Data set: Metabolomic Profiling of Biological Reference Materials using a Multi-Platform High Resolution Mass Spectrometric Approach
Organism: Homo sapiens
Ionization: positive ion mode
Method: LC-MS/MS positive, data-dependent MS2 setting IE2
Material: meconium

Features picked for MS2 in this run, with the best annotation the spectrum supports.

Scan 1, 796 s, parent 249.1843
249.185,100 (C16H25O2+ (precursor)) | 189.164,25 (C14H21+ loss of C2H4O2) | 231.174,23 (C16H23O+ loss of H2O) | 147.117,16 (C11H15+ loss of C5H10O2) |
135.117,14 (C10H15+ loss of C6H10O2) | 95.085,13 (C7H11+ loss of C9H14O2) | 133.101,13 (C10H13+ loss of C6H12O2) | 121.101,12 (C9H13+ loss of C7H12O2) |
107.085,12 (C8H11+ loss of C8H14O2) | 213.163,12 (C16H21+ loss of 2 H2O)
Call: Ion formula C16H25O2+; adduct and structure open. (p = 1.00)

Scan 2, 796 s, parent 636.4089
204.086,100 (C8H14NO5+) | 126.055,51 (C6H8NO2+) | 138.055,15 (C7H8NO2+) | 186.076,12 (C8H12NO4+) |
168.065,10 (C8H10NO3+) | 84.044,5 (C4H6NO+) | 159.117,4 | 144.065,3 |
415.320,3
Call: Ion formula C35H58NO9+; adduct and structure open. Another ion of the same compound would help confirm this. (p = 0.91)

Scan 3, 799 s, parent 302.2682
60.045,100 (C2H6NO+) | 266.247,45 (C17H32NO+ loss of 2 H2O) | 67.054,10 (C5H7+) | 236.237,7 (C16H30N+ loss of CH6O3) |
264.232,3 | 284.256,3 | 95.085,3
Call: Likely formula C17H35NO3 ([M+H]+, ion C17H36NO3+). (p = 0.97).
Possible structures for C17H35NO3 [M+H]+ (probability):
  0.08 2-dodecyl-5-(hydroxymethyl)pyrrolidine-3,4-diol, CCCCCCCCCCCCC1NC(CO)C(O)C1O
  0.07 CCC(O)CCCCCCCCC1CCC(O)C(CO)N1 (in silico)
  0.04 2-(hydroxymethyl)-6-undecylpiperidine-3,4-diol, CCCCCCCCCCCC1CC(O)C(O)C(CO)N1
  0.81 none of these

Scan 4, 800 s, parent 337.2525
337.252,100 (C24H33O+ (precursor)) | 319.241,47 (C24H31+ loss of H2O) | 209.132,47 (C16H17+ loss of C8H16O) | 227.143,32 (C16H19O+ loss of C8H14) |
293.225,5 (C22H29+ loss of C2H4O) | 211.147,4 (C16H19+ loss of C8H14O) | 237.163,4 (C18H21+ loss of C6H12O) | 223.148,4 (C17H19+ loss of C7H14O) |
85.065,4 (C5H9O+) | 255.173,3 (C18H23O+ loss of C6H10)
Call: Ion formula probably C24H33O+. (p = 0.84)

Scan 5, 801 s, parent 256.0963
256.096,100 (C15H14NO3+ (precursor)) | 228.101,18 (C14H14NO2+ loss of CO) | 200.107,9 (C13H14NO+ loss of C2O2) | 162.055,9 (C9H8NO2+ loss of C6H6O) |
228.067,5 | 186.091,3 (C12H12NO+ loss of C3H2O2) | 85.028,2 (C4H5O2+ loss of C11H9NO) | 241.092,2 |
136.075,1 (C8H10NO+ loss of C7H4O2) | 210.091,1 (C14H12NO+ loss of CH2O2)
Call: Ion formula C15H14NO3+; adduct and structure open. (p = 0.99)

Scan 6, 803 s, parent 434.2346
122.027,100 (C3H8NO2S+) | 327.177,60 (C21H27OS+ loss of C3H9NO3) | 434.234,40 (C24H36NO4S+ (precursor)) | 295.205,38 (C21H27O+ loss of C3H9NO3S) |
417.208,32 (C24H33O4S+ loss of NH3) | 277.194,19 (C21H25+ loss of C3H11NO4S) | 416.225,17 (C24H34NO3S+ loss of H2O) | 85.065,11 (C5H9O+) |
251.179,11 (C19H23+ loss of C5H13NO4S) | 159.116,10 (C12H15+)
Call: Ion formula C24H36NO4S+; adduct and structure open. (p = 0.93)

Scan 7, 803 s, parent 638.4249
204.086,100 (C8H14NO5+) | 126.055,52 (C6H8NO2+) | 138.055,12 (C7H8NO2+) | 186.076,11 (C8H12NO4+) |
168.065,9 (C8H10NO3+) | 84.044,7 (C4H6NO+) | 222.097,4 (C8H16NO6+) | 144.065,3
Call: Ion formula C35H60NO9+; adduct and structure open. (p = 0.95)

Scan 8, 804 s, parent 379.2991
379.298,100 (C27H39O+ (precursor)) | 281.226,35 (C21H29+ loss of C6H10O) | 253.195,23 (C19H25+ loss of C8H14O) | 361.287,21 (C27H37+ loss of H2O) |
184.073,19 | 157.101,18 (C12H13+) | 81.070,16 (C6H9+) | 109.101,12 (C8H13+) |
251.180,12 (C19H23+ loss of C8H16O) | 159.117,12 (C12H15+)
Call: Formula C27H38O ([M+H]+), rings plus double bonds: 9. No structure assigned.

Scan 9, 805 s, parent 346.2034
122.027,100 (C3H8NO2S+) | 165.164,36 | 189.163,31 (C14H21+ loss of C3H11NO4S) | 207.174,20 (C14H23O+ loss of C3H9NO3S) |
94.032,13 | 95.085,12 (C7H11+) | 109.101,10 (C8H13+) | 77.005,9 |
81.070,8 (C6H9+) | 133.101,7 (C10H13+)
Call: Level 3: related to the [M+H]+ ion of 3-hydroxylauroyl cysteine, CCCCCCCCCC(O)CC(=O)NC(CS)C(=O)O, with +C2H2 (+26.0157 Da). Formula C17H31NO4S, [M+H]+. The formula is firmer than the structure.

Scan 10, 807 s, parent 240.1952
240.196,100 (C14H26NO2+ (precursor)) | 194.190,36 (C13H24N+ loss of CH2O2) | 95.085,18 (C7H11+ loss of C7H15NO2) | 177.164,18 (C13H21+ loss of CH5NO2) |
195.174,11 (C13H23O+ loss of CH3NO) | 121.101,10 (C9H13+ loss of C5H13NO2) | 212.201,10 (C13H26NO+ loss of CO) | 81.070,8 (C6H9+ loss of C8H17NO2) |
138.128,8 (C9H16N+ loss of C5H10O2) | 97.101,8 (C7H13+ loss of C7H13NO2)
Call: Ion formula C14H26NO2+; adduct and structure open. (p = 1.00).
Possible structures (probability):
  0.11 14-amino-14-oxotetradecanoic acid, NC(=O)CCCCCCCCCCCCC(=O)O as [M+H-H2O]+ (in silico)
  0.09 azacyclopentadecane-2,15-dione, O=C1CCCCCCCCCCCCC(=O)N1 as [M+H]+
  0.05 13-cyanotridecanoic acid, N#CCCCCCCCCCCCCC(=O)O as [M+H]+
  0.75 none of these

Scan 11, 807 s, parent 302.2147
165.163,100 (C12H21+ loss of C4H11NO2S) | 189.163,58 (C14H21+ loss of C2H11NO2S) | 207.173,32 (C14H23O+ loss of C2H9NOS) | 177.128,32 |
302.218,31 | 261.108,28 | 284.243,25 | 133.101,22 (C10H13+ loss of C6H19NO2S) |
95.085,18 (C7H11+) | 109.101,16 (C8H13+ loss of C8H19NO2S)
Call: Ion formula C16H32NO2S+; adduct and structure open. (p = 0.97)

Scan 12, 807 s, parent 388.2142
160.060,100 (C6H10NO4+) | 184.073,89 (C9H12O4+•) | 85.028,74 (C4H5O2+) | 310.184,73 (C17H28NO2S+ loss of C2H6O3) |
324.199,71 (C18H30NO2S+ loss of CH2O2 + H2O) | 138.022,58 (C3H8NO3S+) | 370.203,35 (C19H32NO4S+ loss of H2O) | 95.085,33 (C7H11+) |
114.055,30 (C5H8NO2+) | 191.179,24 (C14H23+ loss of C5H11NO5S)
Call: Ion C19H34NO5S+; neutral C19H33NO5S, RDBE 4; structure open.

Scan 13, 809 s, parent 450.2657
297.221,100 (C21H29O+ loss of C4H11NO3S) | 329.247,89 (C22H33O2+ loss of C3H7NO2S) | 122.027,59 (C3H8NO2S+) | 433.240,49 (C25H37O4S+ loss of NH3) |
279.210,42 (C21H27+ loss of C4H13NO4S) | 450.266,34 (C25H40NO4S+ (precursor)) | 161.132,15 (C12H17+) | 184.073,12 (C9H12O4+•) |
159.117,8 (C12H15+) | 149.132,7 (C11H17+)
Call: Ion formula C25H40NO4S+; adduct and structure open. Likely class: Steroids and steroid derivatives. (p = 0.98)

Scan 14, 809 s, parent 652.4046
204.086,100 (C8H14NO5+) | 126.055,58 (C6H8NO2+) | 138.055,17 (C7H8NO2+) | 168.065,14 (C8H10NO3+) |
186.076,12 (C8H12NO4+) | 184.073,9 | 84.044,7 (C4H6NO+)
Call: Ion formula C35H58NO10+; adduct and structure open. Likely class: Steroids and steroid derivatives. (p = 0.97)

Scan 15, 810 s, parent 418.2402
279.210,100 (C21H27+ loss of C3H9NO3S) | 297.221,97 (C21H29O+ loss of C3H7NO2S) | 122.027,83 (C3H8NO2S+) | 418.240,53 (C24H36NO3S+ (precursor)) |
401.214,35 (C24H33O3S+ loss of NH3) | 223.148,32 (C17H19+ loss of C7H17NO3S) | 184.073,29 | 329.193,24 (C21H29OS+ loss of C3H7NO2) |
253.194,18 (C19H25+ loss of C5H11NO3S) | 211.148,17 (C16H19+)
Call: Ion formula C24H36NO3S+; adduct and structure open. (p = 0.95)

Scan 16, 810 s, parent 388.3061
388.304,100 (C21H42NO5+ (precursor)) | 85.028,60 (C4H5O2+) | 184.073,20 (C9H12O4+•) | 160.060,16 (C6H10NO4+) |
145.049,12 (C6H9O4+) | 60.081,10 (C3H10N+) | 310.183,8 | 324.198,8 |
370.203,7 | 138.022,6
Call: acylcarnitine; CAR 14:0;O; C21H41NO5; [M+H]+.

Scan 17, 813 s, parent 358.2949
358.294,100 (C20H40NO4+ (precursor)) | 85.028,83 (C4H5O2+) | 299.221,23 (C17H31O4+ loss of C3H9N) | 60.081,11 (C3H10N+) |
197.190,6 (C13H25O+ loss of C7H15NO3) | 71.085,3 | 57.070,3
Call: CAR 13:0, C20H39NO4, [M+H]+; acylcarnitine by its class-specific fragments.

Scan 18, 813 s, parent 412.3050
412.305,100 (C23H42NO5+ (precursor)) | 191.179,14 (C14H23+) | 85.028,12 (C4H5O2+) | 121.101,8 (C9H13+) |
60.081,8 (C3H10N+) | 135.117,6 (C10H15+) | 209.190,5 (C14H25O+) | 109.101,5 (C8H13+) |
95.085,4 (C7H11+) | 145.049,4 (C6H9O4+)
Call: Level 3: CAR 16:2;O | C23H41NO5 | [M+H]+.

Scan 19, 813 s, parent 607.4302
607.433,100 (C34H59N2O7+ (precursor)) | 545.430,39 (C33H57N2O4+ loss of CH2O3) | 563.441,24 (C33H59N2O5+ loss of CO2) | 460.341,21 (C28H46NO4+ loss of C6H13NO3) |
184.073,16 (C9H12O4+•) | 293.059,13 | 589.424,11 | 571.324,8 |
84.081,8 (C5H10N+) | 416.351,8 (C27H46NO2+ loss of C7H13NO5)
Call: Best formula C34H58N2O7 as [M+H]+; not identified further.

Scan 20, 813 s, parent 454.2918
313.273,100 (C19H37O3+ loss of C2H8NO4P) | 281.226,43 | 184.073,28 (C5H15NO4P+) | 85.028,23 (C4H5O2+) |
436.269,19 | 283.233,19 | 356.297,18 | 62.060,15 (C2H8NO+) |
404.246,14 | 189.164,11 (C14H21+)
Call: Ion formula C21H45NO7P+; adduct and structure open. Likely class: Glycerophospholipids. (p = 0.95)

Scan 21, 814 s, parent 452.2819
281.226,100 (C21H29+ loss of C4H13NO4S) | 434.271,27 (C25H40NO3S+ loss of H2O) | 402.245,23 (C24H36NO2S+ loss of CH6O2) | 452.281,8 (C25H42NO4S+ (precursor)) |
185.132,6 (C14H17+) | 173.132,5 (C13H17+) | 213.163,5 (C16H21+) | 225.163,5 (C17H21+) |
199.148,5 (C15H19+) | 435.255,4 (C25H39O4S+ loss of NH3)
Call: Ion formula C25H42NO4S+; adduct and structure open. Likely class: Steroids and steroid derivatives. (p = 0.97)

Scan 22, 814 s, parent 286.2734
268.263,100 (C17H34NO+ loss of H2O) | 238.252,13 (C16H32N+ loss of CH4O2) | 245.078,8 | 250.252,8 (C17H32N+ loss of 2 H2O) |
81.070,5 (C6H9+) | 135.117,4 | 150.136,4 | 204.183,4 |
190.167,4 | 95.086,4
Call: Likely formula C17H35NO2 ([M+H]+, ion C17H36NO2+). (p = 0.95)

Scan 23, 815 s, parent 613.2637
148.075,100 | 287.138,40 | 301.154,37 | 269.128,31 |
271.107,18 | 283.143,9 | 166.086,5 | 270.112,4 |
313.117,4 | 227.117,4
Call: Unknown.

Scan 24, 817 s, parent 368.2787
368.279,100 (C21H38NO4+ (precursor)) | 309.205,88 (C18H29O4+ loss of C3H9N) | 85.028,85 (C4H5O2+) | 225.184,25 (C14H25O2+ loss of C7H13NO2) |
207.174,20 (C14H23O+ loss of C7H15NO3) | 184.073,13 (C9H12O4+•) | 95.085,12 (C7H11+) | 109.101,8 (C8H13+) |
81.070,8 (C6H9+) | 60.081,7 (C3H10N+)
Call: acylcarnitine; CAR 14:2; C21H37NO4; [M+H]+. Double-bond position and branching are not determined.

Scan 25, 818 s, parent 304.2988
304.299,100 (C21H38N+ (precursor)) | 91.054,13 (C7H7+) | 212.237,11 (C14H30N+ loss of C7H8) | 58.065,4 (C3H8N+) |
170.154,4 | 136.112,1 (C9H14N+ loss of C12H24)
Call: Ion formula C21H38N+; adduct and structure open. Likely class: Benzene and substituted derivatives. (p = 1.00)

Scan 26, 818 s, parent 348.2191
209.190,100 (C14H25O+ loss of C3H9NO3S) | 191.179,82 (C14H23+ loss of C3H11NO4S) | 331.193,67 (C17H31O4S+ loss of NH3) | 348.221,36 (C17H34NO4S+ (precursor)) |
199.151,30 (C12H23S+ loss of C5H11NO4) | 227.200,27 (C14H27O2+ loss of C3H7NO2S) | 135.117,27 (C10H15+) | 121.101,21 (C9H13+) |
97.101,20 (C7H13+) | 109.101,20 (C8H13+)
Call: Ion formula C17H34NO4S+; adduct and structure open. (p = 0.99)

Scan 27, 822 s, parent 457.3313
184.073,100 (C9H12O4+•) | 205.122,63 (C13H17O2+) | 165.091,55 (C10H13O2+) | 177.091,45 (C11H13O2+) |
191.106,27 (C12H15O2+) | 253.195,14 (C19H25+) | 95.085,13 (C7H11+) | 439.319,12 (C29H43O3+ loss of H2O) |
188.070,12 | 81.070,11 (C6H9+)
Call: Precursor ion composition C29H45O4+; no structure assigned.

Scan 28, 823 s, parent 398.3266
398.325,100 (C23H44NO4+ (precursor)) | 85.028,73 (C4H5O2+) | 339.252,19 (C20H35O4+ loss of C3H9N) | 184.073,14 (C9H12O4+•) |
60.081,10 (C3H10N+) | 237.221,6 (C16H29O+ loss of C7H15NO3) | 255.231,3 (C16H31O2+ loss of C7H13NO2) | 144.102,3 |
97.101,3 | 185.076,2
Call: Fragments are those of a acylcarnitine. Mass fits CAR 16:1, C23H43NO4, as [M+H]+.

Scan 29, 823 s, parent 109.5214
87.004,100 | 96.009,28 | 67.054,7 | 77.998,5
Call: Unknown.

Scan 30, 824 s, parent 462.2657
184.073,100 | 126.022,78 (C2H8NO3S+) | 462.264,72 (C26H40NO4S+ (precursor)) | 337.251,49 (C24H33O+ loss of C2H7NO3S) |
159.117,48 (C12H15+) | 319.242,36 (C24H31+ loss of C2H9NO4S) | 161.132,27 (C12H17+) | 208.063,17 (C7H14NO4S+) |
199.148,16 (C15H19+) | 147.117,12 (C11H15+)
Call: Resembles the [M+H-2H2O]+ spectrum of taurohyocholic acid (CC(CCC(=O)NCCS(=O)(=O)O)C1CCC2C3C(O)C(O)C4CC(O)CCC4(C)C3CCC12C, m/z 480.2778); the precursor differs by -H2O. That gives C26H40NO4S+. The link is tentative.

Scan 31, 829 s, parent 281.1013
119.049,100 (C8H7O+ loss of C6H10O5) | 97.028,11 (C5H5O2+ loss of C9H12O4) | 127.039,9 (C6H7O3+ loss of C8H10O3) | 137.060,5 (C8H9O2+ loss of C6H8O4) |
99.044,4
Call: Ion formula C14H17O6+; adduct and structure open. (p = 0.95)

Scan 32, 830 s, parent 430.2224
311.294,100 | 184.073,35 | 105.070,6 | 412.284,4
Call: No annotation.

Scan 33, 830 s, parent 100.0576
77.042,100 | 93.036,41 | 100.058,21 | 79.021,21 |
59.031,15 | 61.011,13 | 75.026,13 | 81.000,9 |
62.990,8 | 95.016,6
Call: Unassigned.

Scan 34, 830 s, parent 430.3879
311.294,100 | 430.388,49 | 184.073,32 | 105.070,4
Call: Unknown.

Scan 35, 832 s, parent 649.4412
649.440,100 (C36H61N2O8+ (precursor)) | 631.429,27 (C36H59N2O7+ loss of H2O) | 613.421,17 (C36H57N2O6+ loss of 2 H2O) | 184.073,16 (C9H12O4+•) |
407.217,10 (C21H31N2O6+) | 475.279,6 (C26H39N2O6+ loss of C10H22O2) | 84.081,5 (C5H10N+) | 147.080,3 (C10H11O+) |
236.127,2 (C13H18NO3+) | 442.331,2 (C28H44NO3+)
Call: Ion C36H61N2O8+; neutral C36H60N2O8, RDBE 8; structure open.

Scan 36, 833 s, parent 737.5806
184.073,100 (C5H15NO4P+) | 719.568,12 (C39H80N2O7P+ loss of H2O) | 660.495,12 (C36H71NO7P+ loss of C3H11NO) | 86.096,6 (C5H12N+) |
104.107,4 (C5H14NO+)
Call: [M+NH4]+ of PC 31:0, C39H78NO8P. (p = 0.93)

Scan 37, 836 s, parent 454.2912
313.273,100 (C19H37O3+ loss of C2H8NO4P) | 184.073,54 (C5H15NO4P+) | 62.060,14 (C2H8NO+) | 282.279,6 (C18H36NO+ loss of C3H9O6P) |
155.010,5 (C3H8O5P+) | 57.070,5 (C4H9+) | 185.077,5 | 393.237,5 |
86.096,4 (C5H12N+) | 95.085,4
Call: Ion formula C21H45NO7P+; adduct and structure open. (p = 1.00)

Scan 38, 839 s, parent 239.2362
57.070,100 (C4H9+ loss of C12H22O) | 71.085,82 (C5H11+ loss of C11H20O) | 95.085,57 (C7H11+ loss of C9H20O) | 85.101,50 (C6H13+ loss of C10H18O) |
184.073,49 | 81.070,43 (C6H9+ loss of C10H22O) | 69.070,24 (C5H9+ loss of C11H22O) | 67.054,24 (C5H7+ loss of C11H24O) |
83.085,23 (C6H11+ loss of C10H20O) | 109.101,21 (C8H13+ loss of C8H18O)
Call: Level 4: C16H31O+.
